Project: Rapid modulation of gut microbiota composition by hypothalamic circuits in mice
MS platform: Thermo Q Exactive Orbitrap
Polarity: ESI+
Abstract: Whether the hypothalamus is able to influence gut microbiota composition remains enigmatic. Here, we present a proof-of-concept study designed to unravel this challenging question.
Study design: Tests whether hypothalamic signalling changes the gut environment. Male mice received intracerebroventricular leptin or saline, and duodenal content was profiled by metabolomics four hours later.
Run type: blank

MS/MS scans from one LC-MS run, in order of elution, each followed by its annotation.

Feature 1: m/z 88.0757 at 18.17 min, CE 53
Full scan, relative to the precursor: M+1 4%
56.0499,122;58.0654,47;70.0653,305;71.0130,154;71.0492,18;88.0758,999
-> C4H10NO+; most likely C4H9NO as [M+H]+. No structure assigned.
Fragment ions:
88.0758: C4H10NO+ (precursor)
71.0492: C4H7O+ loss of NH3
70.0653: C4H8N+ loss of H2O
58.0654: C3H8N+ loss of CH2O
56.0499: C3H6N+ loss of CH4O
Chance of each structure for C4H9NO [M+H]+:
0.09 2-(1-Aziridinyl)ethanol, OCCN1CC1
0.03 butanal oxime, CCCC=NO
0.03 N-propylformamide, CCCNC=O
0.85 other

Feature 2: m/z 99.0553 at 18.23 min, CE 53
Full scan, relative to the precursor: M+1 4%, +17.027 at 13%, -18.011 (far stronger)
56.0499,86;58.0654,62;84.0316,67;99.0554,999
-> The ion is C4H7N2O+.
Fragment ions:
99.0554: C4H7N2O+ (precursor)
56.0499: C3H6N+ loss of HNCO

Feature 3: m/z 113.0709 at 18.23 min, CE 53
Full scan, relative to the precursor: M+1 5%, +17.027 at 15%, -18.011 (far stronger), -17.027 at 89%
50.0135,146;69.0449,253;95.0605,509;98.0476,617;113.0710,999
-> The ion is C5H9N2O+.
Fragment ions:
113.0710: C5H9N2O+ (precursor)
95.0605: C5H7N2+ loss of H2O
69.0449: C3H5N2+ loss of C2H4O

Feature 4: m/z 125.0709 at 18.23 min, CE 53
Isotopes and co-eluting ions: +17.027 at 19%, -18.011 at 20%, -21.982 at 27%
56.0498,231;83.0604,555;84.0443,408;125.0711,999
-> The ion is C6H9N2O+.
Fragment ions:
125.0711: C6H9N2O+ (precursor)
84.0443: C4H6NO+ loss of C2H3N
83.0604: C4H7N2+ loss of C2H2O
56.0498: C3H6N+ loss of C3H3NO

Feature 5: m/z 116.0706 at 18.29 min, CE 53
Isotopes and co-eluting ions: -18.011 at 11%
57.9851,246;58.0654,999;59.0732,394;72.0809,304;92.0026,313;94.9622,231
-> The ion is C5H10NO2+.
Fragment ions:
72.0809: C4H10N+ loss of CO2
58.0654: C3H8N+ loss of C2H2O2
Chance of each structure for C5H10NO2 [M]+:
0.09 C[N+](C)(C)C(=O)C=O (in silico)
0.03 C[N+](C)(C)C1OC1=O (in silico)
0.88 other

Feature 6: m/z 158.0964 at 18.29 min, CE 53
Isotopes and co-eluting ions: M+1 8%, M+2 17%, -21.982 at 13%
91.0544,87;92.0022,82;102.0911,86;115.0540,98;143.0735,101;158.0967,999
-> C11H12N+; most likely C11H11N as [M+H]+. No structure assigned.
Fragment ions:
158.0967: C11H12N+ (precursor)
143.0735: C10H9N+•
115.0540: C9H7+ loss of C2H5N
91.0544: C7H7+ loss of C4H5N
Chance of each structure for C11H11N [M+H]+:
0.26 2,6-Dimethylquinoline, Cc1ccc2nc(C)ccc2c1
0.03 4-methyl-1,3-dimethylideneisoindole, C=c1[nH]c(=C)c2c(C)cccc12
0.03 2-methyl-1,3-dimethylideneisoindole, C=c1c2ccccc2c(=C)n1C
0.03 2,7-dimethylquinoline, Cc1ccc2ccc(C)nc2c1
0.65 other

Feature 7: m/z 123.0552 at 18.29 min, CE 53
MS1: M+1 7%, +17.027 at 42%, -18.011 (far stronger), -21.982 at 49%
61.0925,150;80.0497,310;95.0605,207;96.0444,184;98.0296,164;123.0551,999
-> C6H7N2O+; most likely C6H6N2O as [M+H]+. No structure assigned.
Fragment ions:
123.0551: C6H7N2O+ (precursor)
96.0444: C5H6NO+ loss of HCN
95.0605: C5H7N2+ loss of CO
80.0497: C5H6N+ loss of HNCO
Chance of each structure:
0.32 Nicotinamide, NC(=O)c1cccnc1 as [M+H]+
0.06 Isonicotinamide, NC(=O)c1ccncc1 as [M+H]+
0.03 gaboxadol, Oc1noc2c1CCNC2 as [M+H-H2O]+
0.59 other

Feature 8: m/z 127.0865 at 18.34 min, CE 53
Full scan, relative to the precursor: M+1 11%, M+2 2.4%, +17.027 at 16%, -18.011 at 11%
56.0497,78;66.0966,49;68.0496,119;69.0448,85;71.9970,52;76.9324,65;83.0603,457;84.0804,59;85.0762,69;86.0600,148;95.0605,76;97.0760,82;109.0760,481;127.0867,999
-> The ion is C6H11N2O+.
Fragment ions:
127.0867: C6H11N2O+ (precursor)
109.0760: C6H9N2+ loss of H2O
97.0760: C5H9N2+ loss of CH2O
95.0605: C5H7N2+ loss of CH4O
86.0600: C4H8NO+ loss of C2H3N
85.0762: C4H9N2+ loss of C2H2O
84.0804: C5H10N+ loss of HNCO
83.0603: C4H7N2+ loss of C2H4O
69.0448: C3H5N2+ loss of C3H6O
68.0496: C4H6N+ loss of C2H5NO
56.0497: C3H6N+ loss of C3H5NO

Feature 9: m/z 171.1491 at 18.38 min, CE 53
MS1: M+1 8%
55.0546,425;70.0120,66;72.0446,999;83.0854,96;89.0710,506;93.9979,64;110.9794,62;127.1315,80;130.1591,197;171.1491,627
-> C9H19N2O+; most likely C9H18N2O as [M+H]+. No structure assigned.
Fragment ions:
171.1491: C9H19N2O+ (precursor)
89.0710: C3H9N2O+ loss of C6H10
83.0854: C6H11+ loss of C3H8N2O
72.0446: C3H6NO+ loss of C6H13N
55.0546: C4H7+
Chance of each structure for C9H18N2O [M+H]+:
0.44 3-Cyclohexyl-1,1-dimethylurea, CN(C)C(=O)NC1CCCCC1
0.56 other

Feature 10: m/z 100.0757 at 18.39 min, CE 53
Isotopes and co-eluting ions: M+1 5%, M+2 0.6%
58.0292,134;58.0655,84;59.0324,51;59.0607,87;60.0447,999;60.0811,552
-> The ion is C5H10NO+.
Fragment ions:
60.0447: C2H6NO+ loss of C3H4
58.0655: C3H8N+ loss of C2H2O
58.0292: C2H4NO+ loss of C3H6

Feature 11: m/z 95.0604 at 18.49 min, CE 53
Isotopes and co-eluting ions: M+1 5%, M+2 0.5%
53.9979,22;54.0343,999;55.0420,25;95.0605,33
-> The ion is C5H7N2+.
Fragment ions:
95.0605: C5H7N2+ (precursor)
54.0343: C3H4N+ loss of C2H3N

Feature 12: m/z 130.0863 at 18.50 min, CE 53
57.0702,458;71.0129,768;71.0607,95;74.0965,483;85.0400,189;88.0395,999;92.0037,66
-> C6H12NO2+; most likely C6H11NO2 as [M+H]+. No structure assigned.
Fragment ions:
88.0395: C3H6NO2+ loss of C3H6
74.0965: C4H12N+ loss of C2O2
71.0129: C3H3O2+ loss of C3H9N
57.0702: C4H9+ loss of C2H3NO2
Chance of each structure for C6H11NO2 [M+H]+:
0.09 CC(C)NC(=O)C=CO (in silico)
0.03 3-propoxyprop-2-enamide, CCCOC=CC(N)=O
0.03 3-hydroxy-N-propylprop-2-enamide, CCCNC(=O)C=CO
0.85 other

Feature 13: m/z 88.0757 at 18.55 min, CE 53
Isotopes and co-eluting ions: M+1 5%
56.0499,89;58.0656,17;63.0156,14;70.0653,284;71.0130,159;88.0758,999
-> C4H10NO+; most likely C4H9NO as [M+H]+. No structure assigned.
Fragment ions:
88.0758: C4H10NO+ (precursor)
70.0653: C4H8N+ loss of H2O
58.0656: C3H8N+ loss of CH2O
56.0499: C3H6N+ loss of CH4O
Chance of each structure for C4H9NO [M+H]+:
0.29 2-(1-Aziridinyl)ethanol, OCCN1CC1
0.09 Morpholine, C1COCCN1
0.08 N-butan-2-ylidenehydroxylamine, CCC(C)=NO
0.08 butanal oxime, CCCC=NO
0.46 other

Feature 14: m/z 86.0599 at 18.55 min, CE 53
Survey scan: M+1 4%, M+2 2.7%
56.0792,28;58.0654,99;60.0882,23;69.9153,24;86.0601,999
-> The ion is C4H8NO+.
Fragment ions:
86.0601: C4H8NO+ (precursor)
58.0654: C3H8N+ loss of CO
Chance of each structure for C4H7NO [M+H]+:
0.18 1,3-dimethylaziridin-2-one, CC1C(=O)N1C
0.05 3-ethylaziridin-2-one, CCC1NC1=O
0.04 2-methylazetidin-3-one, CC1NCC1=O
0.73 other

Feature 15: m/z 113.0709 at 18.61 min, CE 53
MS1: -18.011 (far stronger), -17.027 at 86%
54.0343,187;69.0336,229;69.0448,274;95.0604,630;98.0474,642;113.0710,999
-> C5H9N2O+; most likely C5H8N2O as [M+H]+. No structure assigned.
Fragment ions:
113.0710: C5H9N2O+ (precursor)
95.0604: C5H7N2+ loss of H2O
69.0448: C3H5N2+ loss of C2H4O
69.0336: C4H5O+ loss of CH4N2
54.0343: C3H4N+ loss of C2H5NO

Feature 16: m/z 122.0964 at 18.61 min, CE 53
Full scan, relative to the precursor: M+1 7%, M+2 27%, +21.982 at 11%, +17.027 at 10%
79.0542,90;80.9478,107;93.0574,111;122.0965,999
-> C8H12N+; most likely C8H11N as [M+H]+. No structure assigned.
Fragment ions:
122.0965: C8H12N+ (precursor)
93.0574: C6H7N+•
79.0542: C6H7+ loss of C2H5N
Chance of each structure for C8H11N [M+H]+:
0.30 N-ethylaniline, CCNc1ccccc1
0.29 5-Ethyl-2-methylpyridine, CCc1ccc(C)nc1
0.09 Propylpyridine, CCCc1ccccn1
0.32 other

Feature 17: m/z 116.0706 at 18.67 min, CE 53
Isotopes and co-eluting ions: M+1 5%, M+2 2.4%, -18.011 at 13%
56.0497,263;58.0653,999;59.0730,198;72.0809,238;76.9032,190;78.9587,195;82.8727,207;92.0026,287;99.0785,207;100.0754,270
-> The ion is C5H10NO2+.
Fragment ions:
72.0809: C4H10N+ loss of CO2
58.0653: C3H8N+ loss of C2H2O2
56.0497: C3H6N+ loss of C2H4O2
Chance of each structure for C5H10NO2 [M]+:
0.08 C[N+](C)(C)C(=O)C=O (in silico)
0.03 C[N+](C)(C)C1OC1=O (in silico)
0.89 other

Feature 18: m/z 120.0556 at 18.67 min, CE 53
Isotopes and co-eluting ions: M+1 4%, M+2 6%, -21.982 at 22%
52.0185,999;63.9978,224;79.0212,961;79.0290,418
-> The ion is C6H6N3+.
Fragment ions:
79.0290: C4H3N2+ loss of C2H3N
52.0185: C3H2N+ loss of C3H4N2
